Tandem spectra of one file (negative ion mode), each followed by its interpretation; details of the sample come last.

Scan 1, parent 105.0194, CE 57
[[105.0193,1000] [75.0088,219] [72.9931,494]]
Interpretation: The ion is C3H5O4-. Class: Organooxygen compounds. Estimated probability 1.00. Retention 478 s.
Peaks: 105.0193 precursor | 75.0088 C2H3O3- (CH2O lost) | 72.9931 C2HO3- (CH4O lost)

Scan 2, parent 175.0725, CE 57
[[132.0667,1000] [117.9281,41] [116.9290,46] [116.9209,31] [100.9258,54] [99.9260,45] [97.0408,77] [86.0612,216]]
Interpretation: Likely formula C6H12N2O4 ([M-H]-, ion C6H11N2O4-). Estimated probability 0.99. Retention 474 s.
Peaks: 132.0667 C5H10NO3- (HNCO lost) | 97.0408 C4H5N2O- (C2H6O3 lost) | 86.0612 C4H8NO- (C2H3NO3 lost)
Possible structures for C6H12N2O4 [M-H]- (probability): NC(=O)OCCCC(N)C(=O)O (in silico): 0.09 | 5-(carbamoylamino)-2-hydroxypentanoic acid, NC(=O)NCCCC(O)C(=O)O (in silico): 0.05 | something else: 0.86

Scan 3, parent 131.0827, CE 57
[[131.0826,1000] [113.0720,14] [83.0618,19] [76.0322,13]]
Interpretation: The ion is C5H11N2O2-. Estimated probability 1.00. Retention 534 s.
Peaks: 131.0826 precursor | 113.0720 C5H9N2O- (H2O lost) | 83.0618 C4H7N2- (CH4O2 lost)

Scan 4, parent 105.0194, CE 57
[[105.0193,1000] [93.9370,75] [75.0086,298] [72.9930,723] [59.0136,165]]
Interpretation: The ion is C3H5O4-. Estimated probability 1.00. Retention 483 s.
Peaks: 105.0193 precursor | 75.0086 C2H3O3- (CH2O lost) | 72.9930 C2HO3- (CH4O lost) | 59.0136 C2H3O2- (CH2O2 lost)

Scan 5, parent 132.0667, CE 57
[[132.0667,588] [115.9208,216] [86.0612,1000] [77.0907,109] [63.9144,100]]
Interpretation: The ion is C5H10NO3-. Estimated probability 0.98. Retention 473 s.
Peaks: 132.0667 precursor | 86.0612 C4H8NO- (CH2O2 lost)

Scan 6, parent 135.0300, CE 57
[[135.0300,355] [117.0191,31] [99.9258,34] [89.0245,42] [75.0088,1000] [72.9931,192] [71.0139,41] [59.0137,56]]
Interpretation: Putatively Threonic acid (C4H8O5, [M-H]-): O=C(O)C(O)C(O)CO. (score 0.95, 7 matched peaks). Retention 533 s.
Peaks: 135.0300 precursor | 117.0191 C4H5O4- (H2O lost) | 89.0245 C3H5O3- (CH2O2 lost) | 75.0088 C2H3O3- (C2H4O2 lost) | 72.9931 C2HO3- (C2H6O2 lost) | 71.0139 C3H3O2- (CH2O2 + H2O lost) | 59.0137 C2H3O2- acetate or sugar cross-ring ion

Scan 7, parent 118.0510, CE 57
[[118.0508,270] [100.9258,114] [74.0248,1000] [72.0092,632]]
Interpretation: Best structure, with high confidence: threonine, CC(O)C(N)C(=O)O (C4H9NO3, [M-H]-). Class: Carboxylic acids and derivatives. Estimated probability 0.93. Retention 498 s.
Peaks: 118.0508 precursor | 74.0248 C2H4NO2- glycinate | 72.0092 C2H2NO2- (C2H6O lost)
Possible structures for C4H9NO3 [M-H]- (probability): threonine, CC(O)C(N)C(=O)O: 0.93 | something else: 0.07

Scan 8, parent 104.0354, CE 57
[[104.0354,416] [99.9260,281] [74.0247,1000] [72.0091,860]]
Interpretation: Best structure, with high confidence: SERINE, NC(CO)C(=O)O (C3H7NO3, [M-H]-). Class: Carboxylic acids and derivatives. Estimated probability 0.92. Retention 532 s.
Peaks: 104.0354 precursor | 74.0247 C2H4NO2- glycinate | 72.0091 C2H2NO2- (CH4O lost)
Possible structures for C3H7NO3 [M-H]- (probability): SERINE, NC(CO)C(=O)O: 0.92 | something else: 0.08

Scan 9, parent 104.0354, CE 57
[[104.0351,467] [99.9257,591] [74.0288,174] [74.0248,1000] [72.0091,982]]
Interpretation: Best structure, with high confidence: SERINE, NC(CO)C(=O)O (C3H7NO3, [M-H]-). Class: Carboxylic acids and derivatives. Estimated probability 0.92. Retention 537 s.
Peaks: 104.0351 precursor | 74.0248 C2H4NO2- glycinate | 72.0091 C2H2NO2- (CH4O lost)
Possible structures for C3H7NO3 [M-H]- (probability): SERINE, NC(CO)C(=O)O: 0.92 | something else: 0.08

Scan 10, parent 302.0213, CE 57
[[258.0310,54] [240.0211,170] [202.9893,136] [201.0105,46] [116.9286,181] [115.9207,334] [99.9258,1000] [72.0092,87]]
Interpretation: Unknown. Retention 493 s.

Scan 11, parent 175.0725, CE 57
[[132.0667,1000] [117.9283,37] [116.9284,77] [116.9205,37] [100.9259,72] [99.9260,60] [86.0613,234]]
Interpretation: Likely formula C6H12N2O4 ([M-H]-, ion C6H11N2O4-). Estimated probability 0.99. Retention 479 s.
Peaks: 132.0667 C5H10NO3- (HNCO lost) | 86.0613 C4H8NO- (C2H3NO3 lost)
Possible structures for C6H12N2O4 [M-H]- (probability): NC(=O)OCCCC(N)C(=O)O (in silico): 0.09 | 5-(carbamoylamino)-2-hydroxypentanoic acid, NC(=O)NCCCC(O)C(=O)O (in silico): 0.05 | something else: 0.86

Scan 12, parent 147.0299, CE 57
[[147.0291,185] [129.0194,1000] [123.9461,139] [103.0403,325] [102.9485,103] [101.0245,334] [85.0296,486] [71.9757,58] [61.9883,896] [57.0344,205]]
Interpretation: Putatively 2-Hydroxyglutaric acid (C5H8O5, [M-H]-): C(O)(CCC(=O)O)C(=O)O. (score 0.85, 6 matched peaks). Retention 493 s.
Peaks: 147.0291 precursor | 129.0194 C5H5O4- (H2O lost) | 103.0403 C4H7O3- (CO2 lost) | 101.0245 C4H5O3- (CH2O2 lost) | 85.0296 C4H5O2- (CH2O3 lost) | 57.0344 C3H5O- (C2H2O4 lost)

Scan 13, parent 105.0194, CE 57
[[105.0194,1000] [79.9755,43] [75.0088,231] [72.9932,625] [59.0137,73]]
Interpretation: The ion is C3H5O4-. Estimated probability 1.00. Retention 498 s.
Peaks: 105.0194 precursor | 75.0088 C2H3O3- (CH2O lost) | 72.9932 C2HO3- (CH4O lost) | 59.0137 C2H3O2- (CH2O2 lost)

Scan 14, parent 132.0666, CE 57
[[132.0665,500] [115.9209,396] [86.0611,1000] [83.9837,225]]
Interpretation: The ion is C5H10NO3-. Estimated probability 0.99. Retention 478 s.
Peaks: 132.0665 precursor | 86.0611 C4H8NO- (CH2O2 lost)

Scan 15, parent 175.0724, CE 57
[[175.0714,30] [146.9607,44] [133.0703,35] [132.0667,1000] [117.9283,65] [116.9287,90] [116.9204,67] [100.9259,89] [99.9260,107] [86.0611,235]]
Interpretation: Likely formula C6H12N2O4 ([M-H]-, ion C6H11N2O4-). Estimated probability 0.99. Retention 485 s.
Peaks: 175.0714 precursor | 132.0667 C5H10NO3- (HNCO lost) | 86.0611 C4H8NO- (C2H3NO3 lost)
Possible structures for C6H12N2O4 [M-H]- (probability): NC(=O)OCCCC(N)C(=O)O (in silico): 0.09 | 5-(carbamoylamino)-2-hydroxypentanoic acid, NC(=O)NCCCC(O)C(=O)O (in silico): 0.05 | something else: 0.86

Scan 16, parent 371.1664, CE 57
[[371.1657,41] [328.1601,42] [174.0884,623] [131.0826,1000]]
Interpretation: The ion is C12H24N6NaO6-. Another ion of the same compound would help confirm this. Estimated probability 0.96. Retention 525 s.
Peaks: 371.1657 precursor | 328.1601 C11H23N5NaO5- (HNCO lost) | 174.0884 C6H12N3O3- (C6H12N3NaO3 lost) | 131.0826 C5H11N2O2-

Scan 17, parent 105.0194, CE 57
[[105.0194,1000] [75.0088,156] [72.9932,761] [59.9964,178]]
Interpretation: The ion is C3H5O4-. Estimated probability 1.00. Retention 474 s.
Peaks: 105.0194 precursor | 75.0088 C2H3O3- (CH2O lost) | 72.9932 C2HO3- (CH4O lost)

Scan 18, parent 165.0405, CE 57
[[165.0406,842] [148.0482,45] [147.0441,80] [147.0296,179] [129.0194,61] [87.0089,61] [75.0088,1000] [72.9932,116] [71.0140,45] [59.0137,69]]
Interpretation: The ion is C5H9O6-. Class: Organooxygen compounds. Estimated probability 1.00. Retention 531 s.
Peaks: 165.0406 precursor | 147.0296 C5H7O5- (H2O lost) | 129.0194 C5H5O4- (2 H2O lost) | 87.0089 C3H3O3- (C2H6O3 lost) | 75.0088 C2H3O3- (C3H6O3 lost) | 72.9932 C2HO3- (C3H8O3 lost) | 71.0140 C3H3O2- (C2H6O4 lost) | 59.0137 C2H3O2- (C3H6O4 lost)

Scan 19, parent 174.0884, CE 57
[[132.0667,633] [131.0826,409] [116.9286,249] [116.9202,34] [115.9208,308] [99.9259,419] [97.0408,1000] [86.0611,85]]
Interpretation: Likely formula C6H13N3O3 ([M-H]-, ion C6H12N3O3-). Estimated probability 0.97. Retention 514 s.
Peaks: 132.0667 C5H10NO3- (CH2N2 lost) | 131.0826 C5H11N2O2- (HNCO lost) | 97.0408 C4H5N2O- (C2H7NO2 lost) | 86.0611 C4H8NO- (C2H4N2O2 lost)
Possible structures for C6H13N3O3 [M-H]- (probability): Citrulline, NC(=O)NCCCC(N)C(=O)O: 0.10 | 5-Guanidino-2-hydroxypentanoic acid, N=C(N)NCCCC(O)C(=O)O: 0.08 | N=C(N)OCCCC(N)C(=O)O: 0.04 | something else: 0.78

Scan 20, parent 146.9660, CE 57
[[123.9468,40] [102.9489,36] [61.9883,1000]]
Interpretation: No annotation. Retention 506 s.

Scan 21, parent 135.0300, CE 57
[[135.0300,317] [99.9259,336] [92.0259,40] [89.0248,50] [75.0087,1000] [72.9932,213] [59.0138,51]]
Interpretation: The ion is C4H7O5-. Estimated probability 1.00. Retention 513 s.
Peaks: 135.0300 precursor | 89.0248 C3H5O3- (CH2O2 lost) | 75.0087 C2H3O3- (C2H4O2 lost) | 72.9932 C2HO3- (C2H6O2 lost) | 59.0138 C2H3O2- (C2H4O3 lost)

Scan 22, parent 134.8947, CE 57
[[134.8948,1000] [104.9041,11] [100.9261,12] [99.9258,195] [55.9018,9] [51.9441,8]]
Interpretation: No confident match or formula. Retention 482 s.

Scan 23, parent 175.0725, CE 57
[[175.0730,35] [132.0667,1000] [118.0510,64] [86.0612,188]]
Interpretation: Likely formula C6H12N2O4 ([M-H]-, ion C6H11N2O4-). Estimated probability 0.99. Retention 495 s.
Peaks: 175.0730 precursor | 132.0667 C5H10NO3- (HNCO lost) | 118.0510 C4H8NO3- (C2H3NO lost) | 86.0612 C4H8NO- (C2H3NO3 lost)
Possible structures for C6H12N2O4 [M-H]- (probability): NC(=O)OCCCC(N)C(=O)O (in silico): 0.09 | 5-(carbamoylamino)-2-hydroxypentanoic acid, NC(=O)NCCCC(O)C(=O)O (in silico): 0.05 | something else: 0.86

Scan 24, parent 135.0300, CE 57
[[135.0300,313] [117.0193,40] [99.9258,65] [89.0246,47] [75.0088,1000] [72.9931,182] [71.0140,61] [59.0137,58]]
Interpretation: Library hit: Threonic acid; C4H8O5; [M-H]-; O=C(O)C(O)C(O)CO. Compound class: Organooxygen compounds. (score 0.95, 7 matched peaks). Retention 524 s.
Peaks: 135.0300 precursor | 117.0193 C4H5O4- (H2O lost) | 89.0246 C3H5O3- (CH2O2 lost) | 75.0088 C2H3O3- (C2H4O2 lost) | 72.9931 C2HO3- (C2H6O2 lost) | 71.0140 C3H3O2- (CH2O2 + H2O lost) | 59.0137 C2H3O2- acetate or sugar cross-ring ion

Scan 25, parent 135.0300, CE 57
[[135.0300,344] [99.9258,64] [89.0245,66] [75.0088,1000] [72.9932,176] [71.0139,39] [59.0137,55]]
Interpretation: Neutral formula C4H8O5 ([M-H]-); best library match Threonic acid, SMILES O=C(O)C(O)C(O)CO. (Organic oxygen compounds / Organooxygen compounds). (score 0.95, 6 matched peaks). Retention 518 s.
Peaks: 135.0300 precursor | 89.0245 C3H5O3- (CH2O2 lost) | 75.0088 C2H3O3- (C2H4O2 lost) | 72.9932 C2HO3- (C2H6O2 lost) | 71.0139 C3H3O2- (CH2O2 + H2O lost) | 59.0137 C2H3O2- acetate or sugar cross-ring ion

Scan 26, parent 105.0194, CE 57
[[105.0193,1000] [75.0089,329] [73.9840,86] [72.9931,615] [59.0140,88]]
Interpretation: The ion is C3H5O4-. Estimated probability 1.00. Retention 488 s.
Peaks: 105.0193 precursor | 75.0089 C2H3O3- (CH2O lost) | 72.9931 C2HO3- (CH4O lost) | 59.0140 C2H3O2- (CH2O2 lost)

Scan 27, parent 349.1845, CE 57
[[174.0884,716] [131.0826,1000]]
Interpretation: The ion is C12H25N6O6-. Class: Carboxylic acids and derivatives. Estimated probability 0.98. Retention 524 s.
Peaks: 174.0884 C6H12N3O3- (C6H13N3O3 lost) | 131.0826 C5H11N2O2-

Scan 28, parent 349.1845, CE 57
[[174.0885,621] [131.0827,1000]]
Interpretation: Best ion formula, uncertain: C12H25N6O6-. Class: Carboxylic acids and derivatives. Estimated probability 0.89. Retention 534 s.
Peaks: 174.0885 C6H12N3O3- (C6H13N3O3 lost) | 131.0827 C5H11N2O2-

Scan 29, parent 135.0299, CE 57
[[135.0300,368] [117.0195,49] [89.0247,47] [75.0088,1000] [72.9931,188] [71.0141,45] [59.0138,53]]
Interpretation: C4H8O5, seen as [M-H]-. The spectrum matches Threonic acid, O=C(O)C(O)C(O)CO (MSI level 2). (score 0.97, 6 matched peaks). Retention 528 s.
Peaks: 135.0300 precursor | 117.0195 C4H5O4- (H2O lost) | 89.0247 C3H5O3- (CH2O2 lost) | 75.0088 C2H3O3- (C2H4O2 lost) | 72.9931 C2HO3- (C2H6O2 lost) | 71.0141 C3H3O2- (CH2O2 + H2O lost) | 59.0138 C2H3O2- acetate or sugar cross-ring ion

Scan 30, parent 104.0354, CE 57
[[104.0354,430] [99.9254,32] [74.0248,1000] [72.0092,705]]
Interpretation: The ion is C3H6NO3-. Class: Carboxylic acids and derivatives. Estimated probability 1.00. Retention 522 s.
Peaks: 104.0354 precursor | 74.0248 C2H4NO2- (CH2O lost) | 72.0092 C2H2NO2- (CH4O lost)

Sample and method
Organism listed for the study: Eggerthella lenta
Acquired on: Thermo Q Exactive HF hybrid Orbitrap
Sample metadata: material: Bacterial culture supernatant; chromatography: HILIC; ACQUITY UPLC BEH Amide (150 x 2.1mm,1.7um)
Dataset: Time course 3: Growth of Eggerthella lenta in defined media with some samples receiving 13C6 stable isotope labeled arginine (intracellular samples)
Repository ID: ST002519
